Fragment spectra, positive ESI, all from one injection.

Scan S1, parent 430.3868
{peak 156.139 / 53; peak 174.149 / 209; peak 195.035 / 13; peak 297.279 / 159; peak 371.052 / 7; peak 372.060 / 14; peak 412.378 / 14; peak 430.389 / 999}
Ion C25H52NO4+, likely [M+H]+ of C25H51NO4; structure open. Likely class: Fatty Acyls. tR 4.3 min.
Fragment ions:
- 156.139 C9H18NO+
- 174.149 C9H20NO2+
- 297.279 C19H37O2+ (loss of C6H15NO2)
- 412.378 C25H50NO3+ (loss of H2O)
- 430.389 C25H52NO4+ precursor
Possible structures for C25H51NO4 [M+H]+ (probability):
- CCCCCCCCCCCCCCCC(=O)OC(C)CN(CC(C)O)CC(C)O (in silico), p=0.17
- none of these, p=0.83

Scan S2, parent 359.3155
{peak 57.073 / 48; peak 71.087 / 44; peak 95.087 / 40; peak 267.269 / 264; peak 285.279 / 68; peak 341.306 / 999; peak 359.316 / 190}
C21H42O4, [M+H]+: MG 18:0 or an isomer (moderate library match). Belongs to monoacylglycerol. tR 3.5 min.
Fragment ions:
- 95.087 C7H11+
- 267.269 C18H35O+ (loss of C3H8O3)
- 285.279 C18H37O2+ (loss of C3H6O2)
- 341.306 C21H41O3+ (loss of H2O)
- 359.316 C21H43O4+ precursor

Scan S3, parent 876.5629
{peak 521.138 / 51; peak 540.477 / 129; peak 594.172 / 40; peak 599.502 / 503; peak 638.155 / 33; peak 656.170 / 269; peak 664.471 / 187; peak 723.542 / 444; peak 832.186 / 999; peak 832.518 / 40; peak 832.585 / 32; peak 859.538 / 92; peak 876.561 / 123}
Level 3: PI 36:4 | C45H79O13P | [M+NH4]+. tR 5.3 min.
Fragment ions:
- 540.477 C36H62NO2+
- 599.502 C39H67O4+
- 664.471 C38H67NO6P+
- 723.542 C42H75O9+ (loss of C3H8NO4P)
- 859.538 C45H80O13P+ (loss of NH3)
- 876.561 C45H83NO13P+ precursor

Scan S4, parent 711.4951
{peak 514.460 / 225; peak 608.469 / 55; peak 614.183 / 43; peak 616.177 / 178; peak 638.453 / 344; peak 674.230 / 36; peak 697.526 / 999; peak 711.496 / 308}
Unknown. tR 5.1 min.

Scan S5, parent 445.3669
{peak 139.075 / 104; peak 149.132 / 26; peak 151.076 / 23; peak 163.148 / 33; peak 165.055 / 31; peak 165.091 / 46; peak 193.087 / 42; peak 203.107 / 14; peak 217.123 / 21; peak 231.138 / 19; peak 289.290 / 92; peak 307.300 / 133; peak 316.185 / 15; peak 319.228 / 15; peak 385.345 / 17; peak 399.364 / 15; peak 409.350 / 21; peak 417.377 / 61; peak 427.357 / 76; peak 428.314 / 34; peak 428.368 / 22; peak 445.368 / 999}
The ion is C29H49O3+. tR 5.1 min.
Fragment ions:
- 139.075 C8H11O2+
- 149.132 C11H17+
- 151.076 C9H11O2+
- 163.148 C12H19+
- 165.055 C9H9O3+
- 165.091 C10H13O2+
- 193.087 C11H13O3+
- 203.107 C13H15O2+
- 217.123 C14H17O2+
- 231.138 C15H19O2+
- 289.290 C21H37+ (loss of C8H12O3)
- 307.300 C21H39O+ (loss of C8H10O2)
- 319.228 C20H31O3+ (loss of C9H18)
- 399.364 C28H47O+ (loss of CH2O2)
- 427.357 C29H47O2+ (loss of H2O)
- 445.368 C29H49O3+ precursor

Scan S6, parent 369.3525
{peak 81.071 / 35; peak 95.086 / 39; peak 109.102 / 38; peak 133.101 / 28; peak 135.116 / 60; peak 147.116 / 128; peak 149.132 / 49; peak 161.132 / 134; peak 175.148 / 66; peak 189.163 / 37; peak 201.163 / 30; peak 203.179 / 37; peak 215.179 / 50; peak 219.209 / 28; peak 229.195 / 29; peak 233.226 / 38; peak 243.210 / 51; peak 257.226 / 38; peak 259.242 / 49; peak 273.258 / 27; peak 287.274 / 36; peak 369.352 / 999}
The ion is C27H45+. Likely class: Steroids and steroid derivatives. tR 6.0 min.
Fragment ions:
- 95.086 C7H11+
- 109.102 C8H13+
- 133.101 C10H13+
- 135.116 C10H15+
- 147.116 C11H15+
- 161.132 C12H17+
- 175.148 C13H19+ (loss of C14H26)
- 189.163 C14H21+ (loss of C13H24)
- 203.179 C15H23+ (loss of C12H22)
- 215.179 C16H23+ (loss of C11H22)
- 229.195 C17H25+ (loss of C10H20)
- 233.226 C17H29+ (loss of C10H16)
- 243.210 C18H27+ (loss of C9H18)
- 257.226 C19H29+ (loss of C8H16)
- 259.242 C19H31+ (loss of C8H14)
- 273.258 C20H33+ (loss of C7H12)
- 287.274 C21H35+ (loss of C6H10)
- 369.352 C27H45+ precursor

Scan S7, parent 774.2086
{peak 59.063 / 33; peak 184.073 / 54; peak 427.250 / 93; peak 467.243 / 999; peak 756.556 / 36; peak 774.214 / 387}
Unknown. tR 4.6 min.

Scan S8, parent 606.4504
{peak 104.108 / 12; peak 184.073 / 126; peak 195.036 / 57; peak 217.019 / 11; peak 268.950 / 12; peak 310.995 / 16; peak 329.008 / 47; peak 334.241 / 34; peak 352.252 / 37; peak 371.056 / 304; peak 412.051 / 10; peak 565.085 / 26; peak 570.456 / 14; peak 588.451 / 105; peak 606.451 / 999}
lysophosphatidylcholine; LPC 24:1; C32H64NO7P; [M+H]+. tR 4.3 min.
Fragment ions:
- 184.073 C5H15NO4P+
- 606.451 C32H65NO7P+ precursor

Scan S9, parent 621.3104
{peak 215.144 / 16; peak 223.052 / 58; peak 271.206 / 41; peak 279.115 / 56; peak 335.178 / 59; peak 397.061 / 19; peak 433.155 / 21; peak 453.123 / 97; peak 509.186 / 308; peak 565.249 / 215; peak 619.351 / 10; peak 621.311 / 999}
Ion C33H51O7P2+, likely [M+H]+ of C33H50O7P2; structure open. Likely class: Benzene and substituted derivatives. tR 4.8 min.
Fragment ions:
- 215.144 C15H19O+
- 223.052 C11H12O3P+
- 271.206 C19H27O+
- 279.115 C15H20O3P+
- 397.061 C17H19O7P2+
- 433.155 C19H31O7P2+ (loss of C14H20)
- 453.123 C21H27O7P2+ (loss of C12H24)
- 509.186 C25H35O7P2+ (loss of C8H16)
- 565.249 C29H43O7P2+ (loss of C4H8)
- 621.311 C33H51O7P2+ precursor
Possible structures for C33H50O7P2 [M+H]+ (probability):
- CC(C)(C)c1ccc(OP2OCC3(CO2)COP(=O)(Oc2ccc(C(C)(C)C)cc2C(C)(C)C)OC3)c(C(C)(C)C)c1, p=0.30
- CC(C)(C)c1ccc(OP2(=O)OCC3(CO2)COP(=O)(c2ccc(C(C)(C)C)cc2C(C)(C)C)OC3)c(C(C)(C)C)c1 (in silico), p=0.04
- none of these, p=0.66

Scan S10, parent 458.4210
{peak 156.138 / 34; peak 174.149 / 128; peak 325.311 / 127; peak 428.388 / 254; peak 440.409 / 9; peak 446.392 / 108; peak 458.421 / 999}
Tentative composition C27H56NO4+. tR 5.0 min.
Fragment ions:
- 156.138 C9H18NO+
- 174.149 C9H20NO2+
- 325.311 C21H41O2+ (loss of C6H15NO2)
- 458.421 C27H56NO4+ precursor

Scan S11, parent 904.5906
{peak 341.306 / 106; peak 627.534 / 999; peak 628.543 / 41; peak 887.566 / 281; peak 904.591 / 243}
PI 38:4, C47H83O13P, [M+NH4]+; phosphatidylinositol by its class-specific fragments. tR 5.8 min.
Fragment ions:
- 341.306 C21H41O3+
- 627.534 C41H71O4+
- 887.566 C47H84O13P+ (loss of NH3)
- 904.591 C47H87NO13P+ precursor

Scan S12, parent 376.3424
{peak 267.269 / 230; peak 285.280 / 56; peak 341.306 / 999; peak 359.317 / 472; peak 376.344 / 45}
Ion C21H46NO4+, likely [M+NH4]+ of C21H42O4; structure open. Likely class: Glycerolipids. tR 3.6 min.
Fragment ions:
- 267.269 C18H35O+ (loss of C3H11NO3)
- 285.280 C18H37O2+ (loss of C3H9NO2)
- 341.306 C21H41O3+ (loss of H2O + NH3)
- 359.317 C21H43O4+ (loss of NH3)
- 376.344 C21H46NO4+ precursor

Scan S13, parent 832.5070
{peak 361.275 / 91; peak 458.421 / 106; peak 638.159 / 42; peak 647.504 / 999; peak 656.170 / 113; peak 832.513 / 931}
Ion C46H75NO10P+, likely [M+H]+ of C46H74NO10P; structure open. Likely class: Glycerophospholipids. tR 4.9 min.
Fragment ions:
- 361.275 C23H37O3+
- 458.421 C27H56NO4+
- 832.513 C46H75NO10P+ precursor

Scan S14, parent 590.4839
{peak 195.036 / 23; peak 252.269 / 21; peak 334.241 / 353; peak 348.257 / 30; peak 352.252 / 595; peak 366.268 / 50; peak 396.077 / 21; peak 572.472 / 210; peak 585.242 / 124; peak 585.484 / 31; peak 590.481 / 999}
Ion C33H68NO5S+, likely [M+H]+ of C33H67NO5S; structure open. Likely class: Fatty Acyls. tR 4.9 min.
Fragment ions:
- 334.241 C17H36NO3S+
- 348.257 C18H38NO3S+
- 352.252 C17H38NO4S+
- 366.268 C18H40NO4S+
- 572.472 C33H66NO4S+ (loss of H2O)
- 590.481 C33H68NO5S+ precursor
Possible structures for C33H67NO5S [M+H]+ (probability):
- 2-(hexadecanoylamino)-3-hydroxyheptadecane-1-sulfonic acid, CCCCCCCCCCCCCCCC(=O)NC(CS(=O)(=O)O)C(O)CCCCCCCCCCCCCC, p=0.46
- CC(C)CCCCCCCCCCCCC(=O)NC(CS(=O)(=O)O)C(O)CCCCCCCCCCCC(C)C (in silico), p=0.04
- none of these, p=0.50

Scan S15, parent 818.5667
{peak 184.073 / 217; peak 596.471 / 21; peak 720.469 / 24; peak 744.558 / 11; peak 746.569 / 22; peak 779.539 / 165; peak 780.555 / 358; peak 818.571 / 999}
Level 4: C47H81NO8P+. tR 5.9 min.
Fragment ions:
- 184.073 C5H15NO4P+
- 596.471 C38H62NO4+
- 780.555 C44H79NO8P+ (loss of C3H2)
- 818.571 C47H81NO8P+ precursor

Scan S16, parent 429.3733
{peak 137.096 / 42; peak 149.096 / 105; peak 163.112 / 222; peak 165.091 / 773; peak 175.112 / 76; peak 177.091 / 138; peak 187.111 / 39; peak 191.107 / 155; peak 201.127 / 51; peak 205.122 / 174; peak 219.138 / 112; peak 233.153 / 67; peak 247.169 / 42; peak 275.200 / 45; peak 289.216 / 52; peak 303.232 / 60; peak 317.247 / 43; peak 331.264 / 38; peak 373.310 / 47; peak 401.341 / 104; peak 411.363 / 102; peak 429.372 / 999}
The ion is C29H49O2+. Likely class: Prenol lipids. tR 5.4 min.
Fragment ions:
- 137.096 C9H13O+
- 149.096 C10H13O+
- 163.112 C11H15O+
- 165.091 C10H13O2+
- 175.112 C12H15O+
- 177.091 C11H13O2+
- 187.111 C13H15O+
- 191.107 C12H15O2+
- 201.127 C14H17O+
- 205.122 C13H17O2+
- 219.138 C14H19O2+
- 233.153 C15H21O2+ (loss of C14H28)
- 247.169 C16H23O2+ (loss of C13H26)
- 275.200 C18H27O2+ (loss of C11H22)
- 289.216 C19H29O2+ (loss of C10H20)
- 303.232 C20H31O2+ (loss of C9H18)
- 317.247 C21H33O2+ (loss of C8H16)
- 331.264 C22H35O2+ (loss of C7H14)
- 373.310 C25H41O2+ (loss of C4H8)
- 401.341 C27H45O2+ (loss of C2H4)
- 411.363 C29H47O+ (loss of H2O)
- 429.372 C29H49O2+ precursor

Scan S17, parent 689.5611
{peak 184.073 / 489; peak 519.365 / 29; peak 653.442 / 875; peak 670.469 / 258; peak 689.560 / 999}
Fragments are those of a sphingomyelin. Mass fits SM 33:1;O2, C38H77N2O6P, as [M+H]+. tR 5.4 min.
Fragment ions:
- 184.073 C5H15NO4P+
- 689.560 C38H78N2O6P+ precursor

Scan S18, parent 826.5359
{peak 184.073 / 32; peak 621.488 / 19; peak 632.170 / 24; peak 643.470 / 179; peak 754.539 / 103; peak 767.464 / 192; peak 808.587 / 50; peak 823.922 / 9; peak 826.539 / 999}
Ion C46H78NNaO8P+, likely [M+Na]+ of C46H78NO8P; structure open. Likely class: Glycerophospholipids. tR 5.6 min.
Fragment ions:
- 767.464 C43H69NaO8P+ (loss of C3H9N)
- 826.539 C46H78NNaO8P+ precursor

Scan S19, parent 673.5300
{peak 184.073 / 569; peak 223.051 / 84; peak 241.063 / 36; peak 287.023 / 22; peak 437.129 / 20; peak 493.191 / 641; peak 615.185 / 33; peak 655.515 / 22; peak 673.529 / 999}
Fragments are those of a sphingomyelin. Mass fits SM 32:2;O2, C37H73N2O6P, as [M+H]+. tR 4.5 min.
Fragment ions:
- 184.073 C5H15NO4P+
- 241.063 C11H14O4P+
- 673.529 C37H74N2O6P+ precursor

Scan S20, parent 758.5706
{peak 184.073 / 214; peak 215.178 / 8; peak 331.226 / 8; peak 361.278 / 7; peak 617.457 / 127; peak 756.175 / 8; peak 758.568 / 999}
Lipid: PC 34:2 (C42H80NO8P, [M+H]+). Only the total of carbons and double bonds is known. tR 5.3 min.
Fragment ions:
- 184.073 C5H15NO4P+
- 617.457 C34H66O7P+ (loss of C8H15NO)
- 758.568 C42H81NO8P+ precursor

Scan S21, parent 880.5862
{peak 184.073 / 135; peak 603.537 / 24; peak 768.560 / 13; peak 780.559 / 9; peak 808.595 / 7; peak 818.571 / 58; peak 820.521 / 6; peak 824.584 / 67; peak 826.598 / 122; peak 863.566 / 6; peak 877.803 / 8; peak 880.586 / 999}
Fragments are those of a phosphatidylcholine. Mass fits PC 44:11, C52H82NO8P, as [M+H]+. tR 5.9 min.
Fragment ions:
- 184.073 C5H15NO4P+
- 603.537 C39H71O4+
- 768.560 C50H74NO5+ (loss of C2H9O3P)
- 780.559 C51H74NO5+ (loss of CH9O3P)
- 880.586 C52H83NO8P+ precursor

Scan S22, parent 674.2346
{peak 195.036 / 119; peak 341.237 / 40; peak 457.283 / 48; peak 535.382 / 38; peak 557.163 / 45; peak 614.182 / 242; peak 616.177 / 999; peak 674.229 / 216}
No annotation. tR 3.9 min.

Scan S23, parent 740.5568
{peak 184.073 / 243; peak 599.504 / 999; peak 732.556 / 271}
The ion is C42H79NO7P+. tR 6.0 min.
Fragment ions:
- 184.073 C5H15NO4P+
- 599.504 C39H67O4+ (loss of C3H12NO3P)

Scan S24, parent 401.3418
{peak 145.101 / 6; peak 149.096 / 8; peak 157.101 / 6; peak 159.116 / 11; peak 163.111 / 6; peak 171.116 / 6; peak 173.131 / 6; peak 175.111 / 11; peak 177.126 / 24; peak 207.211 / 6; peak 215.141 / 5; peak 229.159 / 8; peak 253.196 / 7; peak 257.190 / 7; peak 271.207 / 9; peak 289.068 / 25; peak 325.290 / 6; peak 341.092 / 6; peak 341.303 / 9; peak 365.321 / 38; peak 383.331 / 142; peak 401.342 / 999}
The ion is C27H45O2+. Likely class: Steroids and steroid derivatives. tR 3.8 min.
Fragment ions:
- 145.101 C11H13+
- 149.096 C10H13O+
- 157.101 C12H13+
- 159.116 C12H15+
- 163.111 C11H15O+
- 175.111 C12H15O+
- 207.211 C15H27+ (loss of C12H18O2)
- 229.159 C16H21O+ (loss of C11H24O)
- 257.190 C18H25O+ (loss of C9H20O)
- 271.207 C19H27O+ (loss of C8H18O)
- 325.290 C24H37+ (loss of C3H8O2)
- 365.321 C27H41+ (loss of 2 H2O)
- 383.331 C27H43O+ (loss of H2O)
- 401.342 C27H45O2+ precursor

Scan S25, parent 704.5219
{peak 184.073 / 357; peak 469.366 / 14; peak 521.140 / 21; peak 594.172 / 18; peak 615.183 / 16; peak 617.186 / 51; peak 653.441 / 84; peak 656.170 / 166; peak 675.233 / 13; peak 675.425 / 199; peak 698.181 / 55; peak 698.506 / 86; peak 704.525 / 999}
[M+H]+ of PC 30:1, C38H74NO8P (rule-based lipid annotation). tR 5.4 min.
Fragment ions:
- 184.073 C5H15NO4P+
- 704.525 C38H75NO8P+ precursor

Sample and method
Source: Mus musculus
Material: plasma
Treatment: western diet (maternal)
Time: 10.3 months of age
Method: QTOF positive mode
Project: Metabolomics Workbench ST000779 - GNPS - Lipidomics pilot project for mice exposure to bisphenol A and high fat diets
Tags: Metabolomics Workbench, ST000779, MS analysis
Repository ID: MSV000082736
